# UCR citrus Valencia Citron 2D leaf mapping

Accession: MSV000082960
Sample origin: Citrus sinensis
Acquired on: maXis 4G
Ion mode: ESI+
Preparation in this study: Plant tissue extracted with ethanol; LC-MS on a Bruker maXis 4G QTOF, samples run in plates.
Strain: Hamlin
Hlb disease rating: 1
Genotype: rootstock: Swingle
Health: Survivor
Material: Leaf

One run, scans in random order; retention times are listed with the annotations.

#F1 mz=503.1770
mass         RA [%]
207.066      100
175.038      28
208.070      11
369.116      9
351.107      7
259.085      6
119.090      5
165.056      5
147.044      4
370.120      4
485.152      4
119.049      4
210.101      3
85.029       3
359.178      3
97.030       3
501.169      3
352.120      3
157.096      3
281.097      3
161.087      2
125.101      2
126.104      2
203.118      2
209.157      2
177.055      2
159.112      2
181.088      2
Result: C22H31O13+; most likely C22H30O13 as [M+H]+. No structure assigned. Likely class: Fatty Acyls. Retention time: 2.4 min.
Annotated peaks: 147.044 = C9H7O2+; 175.038 = C10H7O3+; 207.066 = C11H11O4+; 351.107 = C17H19O8+; 369.116 = C17H21O9+

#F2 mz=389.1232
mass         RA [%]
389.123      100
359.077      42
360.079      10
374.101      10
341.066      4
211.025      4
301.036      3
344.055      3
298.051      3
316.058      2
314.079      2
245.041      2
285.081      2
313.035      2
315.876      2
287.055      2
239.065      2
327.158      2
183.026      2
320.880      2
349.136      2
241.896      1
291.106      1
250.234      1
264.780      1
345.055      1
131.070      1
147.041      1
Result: C20H21O8+; most likely C20H20O8 as [M+H]+. No structure assigned. Likely class: Flavonoids. Retention time: 4.6 min.
Annotated peaks: 211.025 = C9H7O6+; 287.055 = C15H11O6+; 301.036 = C15H9O7+; 341.066 = C18H13O7+; 359.077 = C18H15O8+; 389.123 = C20H21O8+ (precursor)

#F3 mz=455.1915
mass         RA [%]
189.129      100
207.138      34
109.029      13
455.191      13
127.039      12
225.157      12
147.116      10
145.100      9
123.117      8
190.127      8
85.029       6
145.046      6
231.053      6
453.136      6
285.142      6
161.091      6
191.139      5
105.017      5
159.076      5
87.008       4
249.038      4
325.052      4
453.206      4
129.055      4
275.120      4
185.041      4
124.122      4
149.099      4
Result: The ion is C22H31O10+. Retention time: 2.2 min.
Annotated peaks: 85.029 = C4H5O2+; 87.008 = C3H3O3+; 105.017 = C3H5O4+; 109.029 = C6H5O2+; 123.117 = C9H15+; 127.039 = C6H7O3+; 129.055 = C6H9O3+; 147.116 = C11H15+; 189.129 = C13H17O+; 207.138 = C13H19O2+; 249.038 = C12H9O6+; 455.191 = C22H31O10+ (precursor)

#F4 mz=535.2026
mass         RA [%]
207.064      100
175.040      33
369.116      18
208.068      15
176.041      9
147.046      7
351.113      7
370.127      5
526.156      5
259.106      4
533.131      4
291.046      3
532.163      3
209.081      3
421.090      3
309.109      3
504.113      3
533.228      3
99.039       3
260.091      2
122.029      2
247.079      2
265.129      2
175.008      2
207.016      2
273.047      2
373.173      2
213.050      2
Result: C23H35O14+; most likely C23H34O14 as [M+H]+. No structure assigned. Retention time: 2.0 min.
Possible structures for C23H34O14 [M+H]+ (probability): COc1cc(C=CC(=O)OCC2OC(OCC(O)C(O)C(O)C(C)O)C(O)C(O)C2O)cc(OC)c1O (in silico), p=20%; not listed, p=80%
Annotated peaks: 175.040 = C10H7O3+; 207.064 = C11H11O4+; 351.113 = C10H23O13+; 369.116 = C17H21O9+

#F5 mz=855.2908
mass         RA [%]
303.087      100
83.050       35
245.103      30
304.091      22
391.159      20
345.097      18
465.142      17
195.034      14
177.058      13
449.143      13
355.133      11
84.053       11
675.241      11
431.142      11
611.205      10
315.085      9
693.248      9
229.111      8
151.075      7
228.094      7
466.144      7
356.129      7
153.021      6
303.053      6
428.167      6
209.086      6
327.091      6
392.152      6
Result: C39H51O21+; most likely C39H50O21 as [M+H]+. No structure assigned. Retention time: 3.5 min.
Annotated peaks: 83.050 = C5H7O+; 151.075 = C9H11O2+; 245.103 = C11H17O6+; 303.087 = C16H15O6+; 315.085 = C17H15O6+; 327.091 = C11H19O11+; 345.097 = C18H17O7+; 355.133 = C24H19O3+; 391.159 = C17H27O10+; 449.143 = C22H25O10+; 611.205 = C21H39O20+; 675.241 = C37H39O12+

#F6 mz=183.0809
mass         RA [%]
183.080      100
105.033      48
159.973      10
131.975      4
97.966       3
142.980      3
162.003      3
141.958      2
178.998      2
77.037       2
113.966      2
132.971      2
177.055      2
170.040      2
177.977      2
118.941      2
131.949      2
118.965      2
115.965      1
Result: [M+H]+ of C13H10O: Benzophenone, O=C(c1ccccc1)c1ccccc1. Likely class: Benzene and substituted derivatives. Retention time: 5.6 min.
Possible structures for C13H10O [M+H]+ (probability): Benzophenone, O=C(c1ccccc1)c1ccccc1, p=91%; not listed, p=9%
Annotated peaks: 105.033 = C7H5O+ benzoyl; 183.080 = C13H11O+ (precursor)

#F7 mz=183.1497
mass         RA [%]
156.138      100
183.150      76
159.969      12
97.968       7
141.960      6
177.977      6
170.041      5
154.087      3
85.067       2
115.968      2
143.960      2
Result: C10H19N2O+; most likely C10H18N2O as [M+H]+. No structure assigned. Retention time: 2.9 min.
Annotated peaks: 156.138 = C9H18NO+; 183.150 = C10H19N2O+ (precursor)

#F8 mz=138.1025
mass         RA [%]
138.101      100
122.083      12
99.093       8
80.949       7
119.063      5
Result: C7H12N3+; most likely C7H11N3 as [M+H]+. No structure assigned. Retention time: 14.2 min.
Possible structures for C7H11N3 [M+H]+ (probability): 2,4,6-triaminotoluene, Cc1c(N)cc(N)cc1N, p=10%; 6-hydrazinyl-2-methylcyclohexa-2,4-dien-1-imine, CC1=CC=CC(NN)C1=N, p=3%; not listed, p=87%
Annotated peaks: 99.093 = C5H11N2+; 138.101 = C7H12N3+ (precursor)

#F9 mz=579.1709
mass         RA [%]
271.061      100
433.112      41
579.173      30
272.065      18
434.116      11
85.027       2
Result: The ion is C27H31O14+. Retention time: 2.7 min.
Annotated peaks: 271.061 = C15H11O5+; 433.112 = C21H21O10+; 579.173 = C27H31O14+ (precursor)

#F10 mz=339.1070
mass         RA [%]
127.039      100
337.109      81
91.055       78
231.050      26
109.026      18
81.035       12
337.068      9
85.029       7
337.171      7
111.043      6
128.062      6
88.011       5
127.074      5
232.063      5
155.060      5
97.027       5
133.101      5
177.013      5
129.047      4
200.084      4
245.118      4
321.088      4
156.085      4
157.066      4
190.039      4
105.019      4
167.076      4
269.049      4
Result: The ion is C16H19O8+. Retention time: 2.2 min.
Possible structures for C16H20O9 [M+H-H2O]+ (probability): O=C(O)CC(=O)OCC1OC(OCc2ccccc2)C(O)C(O)C1O, p=30%; not listed, p=70%
Annotated peaks: 81.035 = C5H5O+; 85.029 = C4H5O2+; 91.055 = C7H7+; 97.027 = C5H5O2+; 111.043 = C6H7O2+; 127.039 = C6H7O3+; 127.074 = C7H11O2+; 133.101 = C10H13+; 231.050 = C9H11O7+

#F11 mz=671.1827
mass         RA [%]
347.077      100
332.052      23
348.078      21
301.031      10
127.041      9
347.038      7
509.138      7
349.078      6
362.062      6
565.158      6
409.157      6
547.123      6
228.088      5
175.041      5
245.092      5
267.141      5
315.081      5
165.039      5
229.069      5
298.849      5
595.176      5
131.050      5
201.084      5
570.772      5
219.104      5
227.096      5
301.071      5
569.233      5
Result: C29H35O18+; most likely C29H34O18 as [M+H]+. No structure assigned. Retention time: 2.3 min.
Annotated peaks: 131.050 = C9H7O+; 165.039 = C5H9O6+; 229.069 = C10H13O6+; 301.071 = C16H13O6+; 347.038 = C16H11O9+; 347.077 = C17H15O8+; 349.078 = C13H17O11+; 565.158 = C26H29O14+

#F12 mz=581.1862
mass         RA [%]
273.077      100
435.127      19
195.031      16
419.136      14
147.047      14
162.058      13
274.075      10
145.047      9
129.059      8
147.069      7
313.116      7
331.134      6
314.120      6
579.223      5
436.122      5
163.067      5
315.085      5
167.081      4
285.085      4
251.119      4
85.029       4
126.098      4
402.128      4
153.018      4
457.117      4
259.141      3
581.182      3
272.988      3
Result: The ion is C27H33O14+. Likely class: Flavonoids. Retention time: 2.6 min.
Possible structures for C27H32O14 [M+H]+ (probability): Naringenin-7-O-rutinoside, CC1OC(OCC2OC(Oc3cc(O)c4c(c3)OC(c3ccc(O)cc3)CC4=O)C(O)C(O)C2O)C(O)C(O)C1O, p=8%; CC1OC(Oc2cc(O)c3c(c2)OC(c2ccc(O)cc2)CC3=O)C(OC2OC(CO)C(O)C(O)C2O)C(O)C1O, p=4%; not listed, p=88%
Annotated peaks: 273.077 = C15H13O5+; 315.085 = C17H15O6+; 419.136 = C21H23O9+; 435.127 = C21H23O10+; 581.182 = C27H33O14+ (precursor)

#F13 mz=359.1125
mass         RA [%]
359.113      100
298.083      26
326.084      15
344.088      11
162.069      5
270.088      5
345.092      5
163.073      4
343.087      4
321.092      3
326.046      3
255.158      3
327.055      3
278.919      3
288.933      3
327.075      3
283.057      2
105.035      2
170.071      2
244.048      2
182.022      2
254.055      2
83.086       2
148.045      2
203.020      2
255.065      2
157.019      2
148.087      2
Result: C19H19O7+; most likely C19H18O7 as [M+H]+. No structure assigned. Likely class: Flavonoids. Retention time: 4.1 min.
Possible structures for C19H18O7 [M+H]+ (probability): COc1cc(OC)c2c(=O)c(O)c(-c3ccc(OC)c(OC)c3)oc2c1, p=19%; 4-(3-hydroxy-4-methoxyphenyl)-6,7,8-trimethoxychromen-2-one, COc1ccc(-c2cc(=O)oc3c(OC)c(OC)c(OC)cc23)cc1O, p=9%; COc1ccc(-c2oc3cc(OC)c(OC)c(O)c3c(=O)c2C)cc1O, p=3%; not listed, p=69%
Annotated peaks: 83.086 = C6H11+; 105.035 = C7H5O+; 203.020 = C7H7O7+; 255.065 = C15H11O4+; 283.057 = C16H11O5+; 359.113 = C19H19O7+ (precursor)

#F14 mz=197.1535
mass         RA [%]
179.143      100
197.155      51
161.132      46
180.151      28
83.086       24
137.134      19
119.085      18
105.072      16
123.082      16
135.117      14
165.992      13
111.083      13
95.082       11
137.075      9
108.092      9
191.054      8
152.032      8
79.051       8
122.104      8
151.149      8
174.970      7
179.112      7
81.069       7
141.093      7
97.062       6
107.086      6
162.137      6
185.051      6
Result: The ion is C12H21O2+. Retention time: 4.4 min.
Annotated peaks: 81.069 = C6H9+; 83.086 = C6H11+; 107.086 = C8H11+; 119.085 = C9H11+; 135.117 = C10H15+; 151.149 = C11H19+; 161.132 = C12H17+; 179.143 = C12H19O+; 197.155 = C12H21O2+ (precursor)

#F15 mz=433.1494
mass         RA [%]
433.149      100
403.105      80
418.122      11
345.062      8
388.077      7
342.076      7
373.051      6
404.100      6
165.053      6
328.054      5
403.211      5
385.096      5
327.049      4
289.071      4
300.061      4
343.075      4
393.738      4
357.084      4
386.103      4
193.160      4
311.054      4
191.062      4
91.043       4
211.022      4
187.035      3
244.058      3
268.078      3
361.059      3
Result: C22H25O9+; most likely C22H24O9 as [M+H]+. No structure assigned. Likely class: Flavonoids. Retention time: 5.5 min.
Possible structures for C22H24O9 [M+H]+ (probability): Agecorynin C, COc1cc(OC)c(-c2cc(=O)c3c(OC)c(OC)c(OC)c(OC)c3o2)cc1OC, p=9%; COc1c(O)ccc2c(C3OC(CO)C(O)C(O)C3O)c3cc(C)cc(O)c3c(O)c12, p=6%; not listed, p=85%
Annotated peaks: 211.022 = C9H7O6+; 289.071 = C15H13O6+; 345.062 = C17H13O8+; 403.105 = C20H19O9+; 433.149 = C22H25O9+ (precursor)

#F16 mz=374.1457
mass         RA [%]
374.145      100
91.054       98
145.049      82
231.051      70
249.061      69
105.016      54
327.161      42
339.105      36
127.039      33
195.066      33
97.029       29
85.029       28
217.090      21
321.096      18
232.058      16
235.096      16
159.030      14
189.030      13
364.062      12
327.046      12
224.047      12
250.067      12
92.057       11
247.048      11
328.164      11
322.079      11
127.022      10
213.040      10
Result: C16H24NO9+; most likely C16H20O9 as [M+NH4]+. No structure assigned. Retention time: 2.2 min.
Possible structures for C16H20O9 [M+NH4]+ (probability): O=C(O)CC(=O)OCC1OC(OCc2ccccc2)C(O)C(O)C1O, p=49%; not listed, p=51%
Annotated peaks: 85.029 = C4H5O2+; 91.054 = C7H7+; 97.029 = C5H5O2+; 127.022 = C2H7O6+; 127.039 = C6H7O3+; 145.049 = C6H9O4+; 159.030 = C6H7O5+; 195.066 = C10H11O4+; 213.040 = C9H9O6+; 231.051 = C9H11O7+; 235.096 = C13H15O4+; 249.061 = C9H13O8+; 321.096 = C16H17O7+; 339.105 = C16H19O8+; 374.145 = C16H24NO9+ (precursor)

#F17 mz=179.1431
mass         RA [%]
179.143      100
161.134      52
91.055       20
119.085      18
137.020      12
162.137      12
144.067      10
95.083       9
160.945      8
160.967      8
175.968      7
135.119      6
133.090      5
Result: C12H19O+; most likely C12H18O as [M+H]+. No structure assigned. Retention time: 4.3 min.
Possible structures for C12H18O [M+H]+ (probability): 2-cyclohexylidenecyclohexan-1-one, O=C1CCCCC1=C1CCCCC1, p=14%; Bicyclo[4.3.0]nonan-2-one, 8-isopropylidene-, CC(C)=C1CC2CCCC(=O)C2C1, p=11%; 2-(cyclohexen-1-yl)cyclohexan-1-one, O=C1CCCCC1C1=CCCCC1, p=5%; not listed, p=70%
Annotated peaks: 91.055 = C7H7+; 119.085 = C9H11+; 161.134 = C12H17+; 179.143 = C12H19O+ (precursor)
